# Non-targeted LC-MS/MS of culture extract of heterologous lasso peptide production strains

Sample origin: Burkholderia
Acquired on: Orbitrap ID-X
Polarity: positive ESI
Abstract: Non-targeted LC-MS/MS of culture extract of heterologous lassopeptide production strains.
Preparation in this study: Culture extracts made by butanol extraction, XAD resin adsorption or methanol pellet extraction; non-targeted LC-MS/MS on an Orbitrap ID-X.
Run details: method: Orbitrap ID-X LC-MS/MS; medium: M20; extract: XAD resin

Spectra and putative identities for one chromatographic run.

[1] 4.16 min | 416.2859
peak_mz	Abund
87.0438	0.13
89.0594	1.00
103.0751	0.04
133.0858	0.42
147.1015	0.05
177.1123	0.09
Likely formula C18H38O9 ([M+NH4]+, ion C18H42NO9+). Likely class: Organooxygen compounds.
Structure candidates for C18H38O9 [M+NH4]+, most likely first: CC(O)COC(C)COCCOCCOCCOCCOCCOCCO (in silico) (0.13); COCCOCCOCCOCCOCCOCCOCCOCCCO (0.05); COCCOCCOCCOCCOCCOCCOCCOCCOC (0.05); CC(CO)OCC(C)OCCOCCOCCOCCOCCOCCO (in silico) (0.03); other (0.74)
Peaks: 87.0438 = C4H7O2+; 89.0594 = C4H9O2+; 103.0751 = C5H11O2+; 147.1015 = C7H15O3+; 177.1123 = C8H17O4+

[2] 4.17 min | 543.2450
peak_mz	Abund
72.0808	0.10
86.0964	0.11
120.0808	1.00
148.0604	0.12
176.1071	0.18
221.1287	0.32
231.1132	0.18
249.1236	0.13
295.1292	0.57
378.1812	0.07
Likely formula C27H34N4O8 ([M+H]+, ion C27H35N4O8+).
Structure candidates for C27H34N4O8 [M+H]+, most likely first: CC(O)C(NC(=O)C(N)Cc1ccccc1)C(=O)NC(Cc1ccccc1)C(=O)NC(CCC(=O)O)C(=O)O (in silico) (0.21); other (0.79)
Peaks: 72.0808 = C4H10N+; 86.0964 = C5H12N+; 120.0808 = C8H10N+; 148.0604 = C5H10NO4+; 176.1071 = C11H14NO+; 221.1287 = C12H17N2O2+; 231.1132 = C13H15N2O2+; 249.1236 = C13H17N2O3+; 295.1292 = C14H19N2O5+; 378.1812 = C22H24N3O3+

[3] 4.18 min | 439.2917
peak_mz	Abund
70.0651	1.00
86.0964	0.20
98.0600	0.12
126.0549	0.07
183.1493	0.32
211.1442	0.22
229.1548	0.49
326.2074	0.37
Likely formula C22H38N4O5 ([M+H]+, ion C22H39N4O5+). Likely class: Polypeptides.
Structure candidates for C22H38N4O5 [M+H]+, most likely first: CC(C)CC(N)C(=O)N1CCCC1C(=O)N1CCCC1C(=O)NC(CC(C)C)C(=O)O (0.04); CCC(C)C(NC(=O)C1CCCN1C(=O)C1CCCN1C(=O)C(N)CC(C)C)C(=O)O (in silico) (0.04); CCC(C)C(N)C(=O)N1CCCC1C(=O)N1CCCC1C(=O)NC(C(=O)O)C(C)CC (in silico) (0.03); CCC(C)C(N)C(=O)N1CCCC1C(=O)N1CCCC1C(=O)NC(CC(C)C)C(=O)O (in silico) (0.03); other (0.86)
Peaks: 70.0651 = C4H8N+; 86.0964 = C5H12N+; 98.0600 = C5H8NO+; 126.0549 = C6H8NO2+; 183.1493 = C10H19N2O+; 211.1442 = C11H19N2O2+; 229.1548 = C11H21N2O3+; 326.2074 = C16H28N3O4+

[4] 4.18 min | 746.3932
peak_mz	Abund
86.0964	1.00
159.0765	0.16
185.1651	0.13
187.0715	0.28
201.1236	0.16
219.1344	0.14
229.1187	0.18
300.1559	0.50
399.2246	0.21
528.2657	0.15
Likely formula C32H55N7O13 ([M+H]+, ion C32H56N7O13+). Likely class: Carboxylic acids and derivatives.
Peaks: 86.0964 = C5H12N+; 159.0765 = C6H11N2O3+; 185.1651 = C10H21N2O+; 187.0715 = C7H11N2O4+; 201.1236 = C9H17N2O3+; 399.2246 = C18H31N4O6+

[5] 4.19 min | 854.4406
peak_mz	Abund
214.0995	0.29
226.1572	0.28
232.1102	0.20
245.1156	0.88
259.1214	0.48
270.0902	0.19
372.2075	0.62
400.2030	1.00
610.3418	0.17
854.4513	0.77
No annotation.

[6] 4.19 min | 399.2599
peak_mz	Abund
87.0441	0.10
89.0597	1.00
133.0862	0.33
Likely formula C18H38O9 ([M+H]+, ion C18H39O9+). Likely class: Organooxygen compounds.
Peaks: 87.0441 = C4H7O2+; 89.0597 = C4H9O2+

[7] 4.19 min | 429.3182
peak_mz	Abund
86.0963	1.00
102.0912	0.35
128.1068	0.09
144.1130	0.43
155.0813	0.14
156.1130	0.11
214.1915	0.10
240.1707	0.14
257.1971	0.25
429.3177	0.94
Likely formula C20H40N6O4 ([M+H]+, ion C20H41N6O4+). Likely class: Carboxylic acids and derivatives.
Structure candidates for C20H40N6O4 [M+H]+, most likely first: Acetyl-leucyl-leucyl-argininol, CC(=O)NC(CC(C)C)C(=O)NC(CC(C)C)C(=O)NC(CO)CCCNC(=N)N (0.19); Acetyl-leucyl-isoleucyl-argininol, CCC(C)C(NC(=O)C(CC(C)C)NC(C)=O)C(=O)NC(CO)CCCNC(=N)N (0.10); other (0.71)
Peaks: 86.0963 = C5H12N+; 102.0912 = C5H12NO+; 128.1068 = C7H14NO+; 144.1130 = C6H14N3O+; 155.0813 = C7H11N2O2+; 156.1130 = C7H14N3O+; 214.1915 = C11H24N3O+; 240.1707 = C12H22N3O2+; 257.1971 = C12H25N4O2+; 429.3177 = precursor

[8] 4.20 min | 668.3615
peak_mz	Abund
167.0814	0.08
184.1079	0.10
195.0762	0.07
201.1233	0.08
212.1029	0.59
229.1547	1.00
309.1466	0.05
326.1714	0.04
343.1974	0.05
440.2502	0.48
Likely formula C30H49N7O10 ([M+H]+, ion C30H50N7O10+). Likely class: Peptidomimetics.
Peaks: 167.0814 = C8H11N2O2+; 184.1079 = C8H14N3O2+; 195.0762 = C9H11N2O3+; 201.1233 = C9H17N2O3+; 212.1029 = C9H14N3O3+; 229.1547 = C11H21N2O3+; 309.1466 = C16H17N6O+

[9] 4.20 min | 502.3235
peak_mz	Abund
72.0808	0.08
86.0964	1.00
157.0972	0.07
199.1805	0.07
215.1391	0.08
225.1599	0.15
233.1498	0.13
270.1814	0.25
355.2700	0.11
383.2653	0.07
Likely formula C23H43N5O7 ([M+H]+, ion C23H44N5O7+).
Peaks: 72.0808 = C4H10N+; 86.0964 = C5H12N+; 157.0972 = C7H13N2O2+; 199.1805 = C11H23N2O+; 215.1391 = C10H19N2O3+; 225.1599 = C12H21N2O2+; 233.1498 = C10H21N2O4+; 270.1814 = C13H24N3O3+; 355.2700 = C18H35N4O3+; 383.2653 = C19H35N4O4+

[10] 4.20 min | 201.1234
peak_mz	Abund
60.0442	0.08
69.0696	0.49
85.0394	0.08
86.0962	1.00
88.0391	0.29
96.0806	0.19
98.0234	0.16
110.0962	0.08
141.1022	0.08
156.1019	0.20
Ion formula C9H17N2O3+; adduct and structure open. May be an in-source fragment.
Peaks: 60.0442 = C2H6NO+; 69.0696 = C5H9+; 85.0394 = C3H5N2O+; 86.0962 = C5H12N+; 88.0391 = C3H6NO2+; 96.0806 = C6H10N+; 98.0234 = C4H4NO2+; 110.0962 = C7H12N+; 141.1022 = C7H13N2O+; 156.1019 = C8H14NO2+

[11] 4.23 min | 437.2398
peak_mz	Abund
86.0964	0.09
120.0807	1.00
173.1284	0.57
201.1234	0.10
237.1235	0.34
Likely formula C21H32N4O6 ([M+H]+, ion C21H33N4O6+). Likely class: Polypeptides.
Peaks: 86.0964 = C5H12N+; 120.0807 = C8H10N+; 173.1284 = C8H17N2O2+; 201.1234 = C9H17N2O3+; 237.1235 = C12H17N2O3+

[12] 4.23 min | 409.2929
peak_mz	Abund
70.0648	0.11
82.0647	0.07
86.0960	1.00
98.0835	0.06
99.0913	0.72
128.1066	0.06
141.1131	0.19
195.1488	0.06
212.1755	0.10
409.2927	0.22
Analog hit: leupeptin | CC(=O)NC(CC(C)C)C(=O)NC(CC(C)C)C(=O)NC(C=O)CCCN=C(N)N | [M+H]+ | delta -18.0106 | -H2O. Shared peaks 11, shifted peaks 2. Ion formula C20H37N6O3+. Likely change: water lost: an anhydro form, or an in-source dehydration ion of the same compound. The link is tentative.
Peaks: 82.0647 = C5H8N+; 86.0960 = C5H12N+; 99.0913 = C5H11N2+; 128.1066 = C7H14NO+; 141.1131 = C6H13N4+; 195.1488 = C11H19N2O+; 212.1755 = C11H22N3O+; 409.2927 = precursor

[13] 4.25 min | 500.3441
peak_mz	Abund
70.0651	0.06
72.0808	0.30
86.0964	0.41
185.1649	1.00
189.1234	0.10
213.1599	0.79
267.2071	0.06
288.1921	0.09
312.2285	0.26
Likely formula C24H45N5O6 ([M+H]+, ion C24H46N5O6+).
Structure candidates for C24H45N5O6 [M+H]+, most likely first: CC(C)CC(N)C(=O)NC(C(=O)NC(C(=O)NC(CC(C)C)C(=O)NCC(=O)O)C(C)C)C(C)C (in silico) (0.06); CCC(C)C(NC(=O)C(N)C(C)C)C(=O)NC(C(=O)NC(C(=O)NCC(=O)O)C(C)CC)C(C)C (0.04); other (0.90)
Peaks: 70.0651 = C4H8N+; 72.0808 = C4H10N+; 86.0964 = C5H12N+; 185.1649 = C10H21N2O+; 189.1234 = C8H17N2O3+; 213.1599 = C11H21N2O2+; 267.2071 = C15H27N2O2+; 288.1921 = C13H26N3O4+; 312.2285 = C16H30N3O3+

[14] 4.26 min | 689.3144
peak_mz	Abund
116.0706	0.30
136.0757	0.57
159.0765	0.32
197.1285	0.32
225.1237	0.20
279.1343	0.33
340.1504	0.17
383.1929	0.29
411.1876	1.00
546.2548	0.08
Likely formula C32H44N6O11 ([M+H]+, ion C32H45N6O11+). Likely class: Polypeptides.
Peaks: 116.0706 = C5H10NO2+; 136.0757 = C8H10NO+; 159.0765 = C6H11N2O3+; 197.1285 = C10H17N2O2+; 225.1237 = C11H17N2O3+; 340.1504 = C15H22N3O6+; 383.1929 = C17H27N4O6+; 546.2548 = C26H36N5O8+

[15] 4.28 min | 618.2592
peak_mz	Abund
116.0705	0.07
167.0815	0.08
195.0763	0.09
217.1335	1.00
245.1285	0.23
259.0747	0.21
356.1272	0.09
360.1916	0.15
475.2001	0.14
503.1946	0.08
Likely formula C29H39N5O8S ([M+H]+, ion C29H40N5O8S+). Likely class: Polypeptides.
Structure candidates for C29H39N5O8S [M+H]+, most likely first: CS(=O)CCC(NC(=O)C1CCC(=O)N1)C(=O)N1CCCC1C(=O)NC(Cc1ccccc1)C(=O)N1CCCC1C(=O)O (in silico) (0.12); other (0.88)
Peaks: 116.0705 = C5H10NO2+; 167.0815 = C8H11N2O2+; 195.0763 = C9H11N2O3+; 217.1335 = C13H17N2O+; 245.1285 = C14H17N2O2+; 356.1272 = C15H22N3O5S+; 475.2001 = C23H31N4O5S+

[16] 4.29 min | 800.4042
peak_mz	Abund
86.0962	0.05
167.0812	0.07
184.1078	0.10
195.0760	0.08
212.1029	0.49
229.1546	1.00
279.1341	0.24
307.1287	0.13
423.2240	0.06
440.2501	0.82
Not annotated.

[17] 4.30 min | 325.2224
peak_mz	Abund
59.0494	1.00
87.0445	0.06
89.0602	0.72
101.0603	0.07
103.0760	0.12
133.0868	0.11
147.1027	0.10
Likely formula C15H32O7 ([M+H]+, ion C15H33O7+). Likely class: Organooxygen compounds.
Structure candidates for C15H32O7 [M+H]+, most likely first: OCCCOCCCOCCCOCCOCCOCCO (in silico) (0.06); CCOCCOCCOCCOCCOCCOCCOC (0.05); COCCOCCCOCCOCCOCCOCCOC (in silico) (0.03); other (0.86)
Peaks: 59.0494 = C3H7O+; 87.0445 = C4H7O2+; 89.0602 = C4H9O2+; 101.0603 = C5H9O2+; 103.0760 = C5H11O2+

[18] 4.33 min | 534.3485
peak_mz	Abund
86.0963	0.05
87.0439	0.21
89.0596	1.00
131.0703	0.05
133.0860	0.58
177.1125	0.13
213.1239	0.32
Likely formula C23H48O12 ([M+NH4]+, ion C23H52NO12+). Likely class: Organooxygen compounds.
Structure candidates for C23H48O12 [M+NH4]+, most likely first: CC(O)COCCOCCOCCOCCOCCOCCOCCOCCOCCOCCO (0.30); COCCOCCOCCOCCOCCOCCOCCOCCOCCOCCOCCO (0.28); OCCCOCCOCCOCCOCCOCCOCCOCCOCCOCCOCCO (0.12); CC(CO)OCCOCCOCCOCCOCCOCCOCCOCCOCCOCCO (in silico) (0.03); other (0.27)
Peaks: 87.0439 = C4H7O2+; 89.0596 = C4H9O2+; 131.0703 = C6H11O3+; 177.1125 = C8H17O4+

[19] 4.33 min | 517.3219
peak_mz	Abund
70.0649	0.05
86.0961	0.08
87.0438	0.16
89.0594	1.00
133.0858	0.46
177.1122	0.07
Ion formula C23H49O12+; adduct and structure open. Likely class: Organooxygen compounds.
Peaks: 87.0438 = C4H7O2+; 89.0594 = C4H9O2+; 177.1122 = C8H17O4+

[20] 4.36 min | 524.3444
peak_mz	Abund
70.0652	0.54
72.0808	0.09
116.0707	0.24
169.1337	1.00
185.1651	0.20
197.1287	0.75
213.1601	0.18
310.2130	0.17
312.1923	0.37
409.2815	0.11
Likely formula C26H45N5O6 ([M+H]+, ion C26H46N5O6+). Likely class: Polypeptides.
Structure candidates for C26H45N5O6 [M+H]+, most likely first: CC(C)CC(NC(=O)C(N)C(C)C)C(=O)N1CCCC1C(=O)NC(C(=O)N1CCCC1C(=O)O)C(C)C (0.57); CCC(C)C(NC(=O)C(N)C(C)C)C(=O)N1CCCC1C(=O)NC(C(=O)N1CCCC1C(=O)O)C(C)C (in silico) (0.03); other (0.40)
Peaks: 70.0652 = C4H8N+; 72.0808 = C4H10N+; 116.0707 = C5H10NO2+; 169.1337 = C9H17N2O+; 185.1651 = C10H21N2O+; 197.1287 = C10H17N2O2+; 213.1601 = C11H21N2O2+; 310.2130 = C16H28N3O3+; 312.1923 = C15H26N3O4+; 409.2815 = C21H37N4O4+

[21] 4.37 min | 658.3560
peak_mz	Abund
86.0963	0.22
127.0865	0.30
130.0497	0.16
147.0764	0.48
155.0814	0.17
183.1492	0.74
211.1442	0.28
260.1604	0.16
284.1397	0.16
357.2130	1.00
Likely formula C32H47N7O8 ([M+H]+, ion C32H48N7O8+). Likely class: Polypeptides.
Peaks: 86.0963 = C5H12N+; 127.0865 = C6H11N2O+; 130.0497 = C5H8NO3+; 147.0764 = C5H11N2O3+; 155.0814 = C7H11N2O2+; 183.1492 = C10H19N2O+; 211.1442 = C11H19N2O2+; 260.1604 = C11H22N3O4+; 284.1397 = C16H18N3O2+; 357.2130 = C16H29N4O5+

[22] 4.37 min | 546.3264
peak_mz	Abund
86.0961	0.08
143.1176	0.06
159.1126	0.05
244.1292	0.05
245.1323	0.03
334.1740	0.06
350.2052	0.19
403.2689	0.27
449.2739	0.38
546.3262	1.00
Likely formula C26H45N5O6 ([M+Na]+, ion C26H45N5NaO6+). Likely class: Polypeptides.
Structure candidates for C26H45N5O6 [M+Na]+, most likely first: CCC(C)C(N)C(=O)NC(C(=O)N1CCCC1C(=O)NC(C(=O)N1CCCC1C(=O)O)C(C)C)C(C)C (in silico) (0.13); CC(C)CC(NC(=O)C(N)C(C)C)C(=O)N1CCCC1C(=O)NC(C(=O)N1CCCC1C(=O)O)C(C)C (0.09); CC(C)CC(N)C(=O)NC(C(=O)N1CCCC1C(=O)NC(C(=O)N1CCCC1C(=O)O)C(C)C)C(C)C (in silico) (0.05); other (0.73)
Peaks: 86.0961 = C5H12N+; 143.1176 = C7H15N2O+; 159.1126 = C7H15N2O2+; 244.1292 = C10H18N3O4+; 245.1323 = C19H17+; 334.1740 = C15H25N3NaO4+; 350.2052 = C16H29N3NaO4+; 546.3262 = precursor

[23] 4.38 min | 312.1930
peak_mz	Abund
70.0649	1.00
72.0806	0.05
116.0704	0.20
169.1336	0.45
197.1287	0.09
Ion formula C15H26N3O4+; adduct and structure open. Likely class: Carboxylic acids and derivatives. Co-elutes with 20, which gives this ion as a fragment: possibly formed in the source.
Peaks: 70.0649 = C4H8N+; 72.0806 = C4H10N+; 116.0704 = C5H10NO2+; 169.1336 = C9H17N2O+; 197.1287 = C10H17N2O2+

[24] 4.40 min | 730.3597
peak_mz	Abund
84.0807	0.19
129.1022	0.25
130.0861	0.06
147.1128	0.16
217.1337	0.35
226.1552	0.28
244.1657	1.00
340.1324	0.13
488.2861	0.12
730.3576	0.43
Likely formula C35H51N7O8S ([M+H]+, ion C35H52N7O8S+).
Structure candidates for C35H51N7O8S [M+H]+, most likely first: CSCCC(NC(=O)C1CCC(=O)N1)C(=O)N1CCCC1C(=O)NC(Cc1ccccc1)C(=O)N1CCCC1C(=O)NC(CCCCN)C(=O)O (in silico) (0.23); other (0.77)
Peaks: 84.0807 = C5H10N+; 129.1022 = C6H13N2O+; 130.0861 = C6H12NO2+; 147.1128 = C6H15N2O2+; 217.1337 = C13H17N2O+; 226.1552 = C11H20N3O2+; 244.1657 = C11H22N3O3+; 730.3576 = precursor

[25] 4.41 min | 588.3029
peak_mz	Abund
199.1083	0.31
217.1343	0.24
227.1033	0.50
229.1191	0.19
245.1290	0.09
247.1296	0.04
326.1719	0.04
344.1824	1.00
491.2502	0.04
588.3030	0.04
Likely formula C29H41N5O8 ([M+H]+, ion C29H42N5O8+). Likely class: Polypeptides.
Structure candidates for C29H41N5O8 [M+H]+, most likely first: CC(C)C(NC(=O)C(CCC(=O)O)NC(=O)C1CCCN1C(=O)C(Cc1ccccc1)NC(=O)C1CCCN1)C(=O)O (in silico) (0.18); CC(C)C(NC(=O)C(CCC(=O)O)NC(=O)C1CCCN1C(=O)C1CCCN1C(=O)C(N)Cc1ccccc1)C(=O)O (in silico) (0.03); other (0.79)
Peaks: 199.1083 = C9H15N2O3+; 217.1343 = C13H17N2O+; 227.1033 = C10H15N2O4+; 229.1191 = C10H17N2O4+; 245.1290 = C14H17N2O2+; 247.1296 = C10H19N2O5+; 326.1719 = C15H24N3O5+; 344.1824 = C15H26N3O6+; 491.2502 = C24H35N4O7+; 588.3030 = precursor

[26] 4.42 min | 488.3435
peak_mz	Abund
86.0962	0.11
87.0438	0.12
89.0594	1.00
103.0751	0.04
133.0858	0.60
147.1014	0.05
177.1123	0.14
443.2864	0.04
Likely formula C22H46O10 ([M+NH4]+, ion C22H50NO10+). Likely class: Organooxygen compounds.
Structure candidates for C22H46O10 [M+NH4]+, most likely first: CCCOCCOCCOCCOCCOCCOCCOCCOCCOCCOC (0.28); COCCOCCOCCOCCOCCOCCOCCOCCOCCOC(C)C (0.11); other (0.61)
Peaks: 87.0438 = C4H7O2+; 89.0594 = C4H9O2+; 103.0751 = C5H11O2+; 147.1014 = C7H15O3+; 177.1123 = C8H17O4+; 443.2864 = C20H43O10+

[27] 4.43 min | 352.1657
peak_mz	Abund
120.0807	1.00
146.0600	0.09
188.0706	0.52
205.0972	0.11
Level 2: H-phe-trp-oh | C20H21N3O3 | [M+H]+ | c12ccccc1[nH]cc2CC(NC(=O)C(N)Cc1ccccc1)C(=O)O. Belongs to Organic acids and derivatives > Carboxylic acids and derivatives.
Peaks: 120.0807 = C8H10N+ phenylalanine immonium; 146.0600 = C9H8NO+; 188.0706 = C11H10NO2+ from *C(Cc1c[nH]c2ccccc12)C(=O)O; 205.0972 = C11H13N2O2+ from *NC(Cc1c[nH]c2ccccc12)C(=O)O

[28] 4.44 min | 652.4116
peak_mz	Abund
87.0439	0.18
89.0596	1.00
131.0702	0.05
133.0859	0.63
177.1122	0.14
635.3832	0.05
Formula C28H58O15, ion [M+NH4]+. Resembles HO-PEG14-OH (OCCOCCOCCOCCOCCOCCOCCOCCOCCOCCOCCOCCOCCOCCO) but not peak for peak; possibly an isomer.
Peaks: 87.0439 = C4H7O2+; 89.0596 = C4H9O2+; 131.0702 = C6H11O3+; 177.1122 = C8H17O4+

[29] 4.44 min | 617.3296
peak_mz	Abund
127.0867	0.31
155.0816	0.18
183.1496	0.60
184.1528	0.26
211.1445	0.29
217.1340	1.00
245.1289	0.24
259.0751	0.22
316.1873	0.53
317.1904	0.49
Likely formula C30H44N6O8 ([M+H]+, ion C30H45N6O8+). Likely class: Polypeptides.
Peaks: 127.0867 = C6H11N2O+; 155.0816 = C7H11N2O2+; 183.1496 = C10H19N2O+; 211.1445 = C11H19N2O2+; 217.1340 = C13H17N2O+; 245.1289 = C14H17N2O2+; 259.0751 = C18H11O2+; 316.1873 = C14H26N3O5+; 317.1904 = C23H25O+

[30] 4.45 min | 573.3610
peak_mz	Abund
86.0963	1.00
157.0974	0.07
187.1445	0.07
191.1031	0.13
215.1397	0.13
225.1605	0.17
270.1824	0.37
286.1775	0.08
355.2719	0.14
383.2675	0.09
Likely formula C26H48N6O8 ([M+H]+, ion C26H49N6O8+).
Peaks: 86.0963 = C5H12N+; 157.0974 = C7H13N2O2+; 187.1445 = C9H19N2O2+; 215.1397 = C10H19N2O3+; 225.1605 = C12H21N2O2+; 383.2675 = C24H35N2O2+
